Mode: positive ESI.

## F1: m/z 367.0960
160.0428 (100) C6H10NO2S+
189.0692 (83)
323.1051 (61) C15H19N2O4S+
174.0570 (23)
133.0298 (22) C8H5O2+
191.0771 (16)
367.0992 (16) precursor
128.0526 (14) C6H10NS+
114.0340 (13)
116.0708 (12) C5H10NO2+
Ion C16H19N2O6S+, likely [M+H]+ of C16H18N2O6S; structure open. Eluted at 0.5 min.

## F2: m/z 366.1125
160.0423 (100) C6H10NO2S+
114.0371 (15) C5H8NS+
207.0764 (10) C10H11N2O3+
161.0443 (6)
162.0373 (4)
366.1142 (3) precursor
113.0341 (2)
Ion C16H20N3O5S+, likely [M+H]+ of C16H19N3O5S; structure open. Eluted at 2.2 min.
Chance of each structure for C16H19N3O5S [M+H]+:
- amoxicillin diketopiperazine, CC1(C)SC(C2NC(=O)C(c3ccc(O)cc3)NC2=O)NC1C(=O)O: 0.18
- something else: 0.82

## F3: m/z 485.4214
285.2428 (100) C17H33O3+
257.2110 (54) C15H29O3+
467.4128 (54) C29H55O4+
286.2468 (23)
468.4157 (11)
109.0985 (9)
257.1717 (6)
83.0862 (6) C6H11+
258.2172 (6)
469.4135 (5)
Best ion formula, uncertain: C29H57O5+. Eluted at 8.5 min.

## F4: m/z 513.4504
285.2431 (100) C17H33O3+
257.2126 (63) C15H29O3+
313.2739 (54) C19H37O3+
495.4406 (54) C31H59O4+
496.4442 (23)
314.2723 (12)
286.2497 (11)
85.1016 (10) C6H13+
95.0842 (10)
497.4435 (8)
Ion C31H61O5+, likely [M+H]+ of C31H60O5; structure open. Class: Glycerolipids. Eluted at 9.0 min.

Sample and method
Organism: Homo sapiens
Instrument: impact
Sample: material: feces; time: day 12; extract: ethanol-water (9:1); method: C18 reverse phase, ESI positive, Maxis Impact HD; clinical group: healthy
Data set: Malawi Legume Study
